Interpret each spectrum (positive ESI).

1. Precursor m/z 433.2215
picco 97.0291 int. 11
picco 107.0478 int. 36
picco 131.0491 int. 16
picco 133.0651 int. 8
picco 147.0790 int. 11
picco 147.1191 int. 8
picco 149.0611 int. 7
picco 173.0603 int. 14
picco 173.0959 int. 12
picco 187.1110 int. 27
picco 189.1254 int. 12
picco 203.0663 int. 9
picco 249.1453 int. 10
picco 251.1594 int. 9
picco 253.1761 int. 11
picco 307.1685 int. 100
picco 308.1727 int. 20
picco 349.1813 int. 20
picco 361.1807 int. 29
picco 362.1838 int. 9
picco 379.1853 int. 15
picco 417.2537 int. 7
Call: Ion C24H33O7+, likely [M+H]+ of C24H32O7; structure open. Estimated probability 0.95. Elutes at 225 s.
Fragment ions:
97.0291: C5H5O2+
131.0491: C9H7O+
133.0651: C9H9O+
173.0603: C11H9O2+
173.0959: C12H13O+
187.1110: C13H15O+
307.1685: C21H23O2+
349.1813: C23H25O3+
361.1807: C24H25O3+

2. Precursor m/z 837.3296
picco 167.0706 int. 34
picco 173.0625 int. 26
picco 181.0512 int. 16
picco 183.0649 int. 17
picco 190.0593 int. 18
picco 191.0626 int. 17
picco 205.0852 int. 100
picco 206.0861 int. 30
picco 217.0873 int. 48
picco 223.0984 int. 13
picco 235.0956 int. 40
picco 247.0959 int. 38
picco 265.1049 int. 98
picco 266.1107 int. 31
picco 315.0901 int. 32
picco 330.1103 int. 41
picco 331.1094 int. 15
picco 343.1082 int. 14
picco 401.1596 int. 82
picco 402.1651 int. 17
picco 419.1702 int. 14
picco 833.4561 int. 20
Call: Composition C44H53O16+; not identified further. Estimated probability 1.00. Elutes at 205 s.
Fragment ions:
167.0706: C9H11O3+
183.0649: C9H11O4+
205.0852: C12H13O3+
217.0873: C13H13O3+
235.0956: C13H15O4+
247.0959: C14H15O4+
315.0901: C10H19O11+
330.1103: C18H18O6+•
401.1596: C22H25O7+
419.1702: C22H27O8+

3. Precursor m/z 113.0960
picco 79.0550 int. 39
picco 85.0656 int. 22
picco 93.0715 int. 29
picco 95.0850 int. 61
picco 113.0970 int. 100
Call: Ion C7H13O+, likely [M+H]+ of C7H12O; structure open. Estimated probability 0.95. Elutes at 250 s.
Ranked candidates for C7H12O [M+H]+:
3-methyl-5-methylideneoxane, C=C1COCC(C)C1 0.05
2-methylcyclohexanone, CC1CCCCC1=O 0.05
3-ethenyl-2-methyloxolane, C=CC1CCOC1C 0.03
not listed 0.87
Fragment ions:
79.0550: C6H7+
85.0656: C5H9O+
95.0850: C7H11+
113.0970: precursor

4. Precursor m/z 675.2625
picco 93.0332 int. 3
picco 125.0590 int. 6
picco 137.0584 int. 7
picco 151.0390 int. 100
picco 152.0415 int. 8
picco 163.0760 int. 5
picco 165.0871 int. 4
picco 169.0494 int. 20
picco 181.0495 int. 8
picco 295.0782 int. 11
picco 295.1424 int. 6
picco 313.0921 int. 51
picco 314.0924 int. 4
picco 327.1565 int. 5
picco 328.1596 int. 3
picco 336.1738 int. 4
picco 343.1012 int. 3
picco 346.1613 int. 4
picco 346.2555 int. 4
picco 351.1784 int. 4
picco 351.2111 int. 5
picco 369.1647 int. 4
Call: Ion C34H43O14+, likely [M+H]+ of C34H42O14; structure open. Likely class: Lignan glycosides. Estimated probability 0.95. Elutes at 228 s.
Ranked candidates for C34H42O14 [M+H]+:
COc1cc(CC(CO)C(CO)Cc2ccc(OC3OC(COC(=O)c4ccc(O)c(OC)c4)C(O)C(O)C3O)c(OC)c2)ccc1O 0.44
not listed 0.56
Fragment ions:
125.0590: C7H9O2+
151.0390: C8H7O3+
163.0760: C10H11O2+
169.0494: C8H9O4+
181.0495: C9H9O4+
313.0921: C14H17O8+
351.2111: C27H27+
369.1647: C29H21+

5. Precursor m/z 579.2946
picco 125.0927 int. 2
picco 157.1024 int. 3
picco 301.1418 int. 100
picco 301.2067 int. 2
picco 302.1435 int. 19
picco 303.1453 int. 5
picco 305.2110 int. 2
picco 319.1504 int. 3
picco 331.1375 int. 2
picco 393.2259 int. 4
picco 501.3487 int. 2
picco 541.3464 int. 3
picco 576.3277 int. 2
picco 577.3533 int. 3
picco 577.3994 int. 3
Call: Composition C32H44NaO8+; not identified further. Estimated probability 0.91. Elutes at 399 s.

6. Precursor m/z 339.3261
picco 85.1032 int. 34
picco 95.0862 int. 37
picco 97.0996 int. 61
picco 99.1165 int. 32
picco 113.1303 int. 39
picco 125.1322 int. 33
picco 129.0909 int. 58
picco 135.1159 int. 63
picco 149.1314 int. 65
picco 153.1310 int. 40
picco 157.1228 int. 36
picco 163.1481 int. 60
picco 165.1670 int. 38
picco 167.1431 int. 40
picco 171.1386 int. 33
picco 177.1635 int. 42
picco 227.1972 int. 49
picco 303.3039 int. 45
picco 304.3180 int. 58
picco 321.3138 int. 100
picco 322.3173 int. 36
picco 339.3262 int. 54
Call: Composition C22H43O2+; not identified further. Likely class: Fatty Acyls. Estimated probability 1.00. Elutes at 475 s.
Fragment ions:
95.0862: C7H11+
99.1165: C7H15+
125.1322: C9H17+
129.0909: C7H13O2+
135.1159: C10H15+
149.1314: C11H17+
157.1228: C9H17O2+
163.1481: C12H19+
167.1431: C11H19O+
171.1386: C10H19O2+
177.1635: C13H21+
303.3039: C22H39+
321.3138: C22H41O+
339.3262: precursor

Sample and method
Listed for the study as a whole: Homo sapiens, environmental samples
MS platform: maXis
Study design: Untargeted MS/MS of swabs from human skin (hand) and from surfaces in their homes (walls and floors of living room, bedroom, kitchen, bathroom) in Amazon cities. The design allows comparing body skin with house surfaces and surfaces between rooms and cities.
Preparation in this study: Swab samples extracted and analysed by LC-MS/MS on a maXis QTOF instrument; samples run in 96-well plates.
Material: house wall surface
Project: Amazon skin and environmental samples
Keywords: Amazon, skin, environment
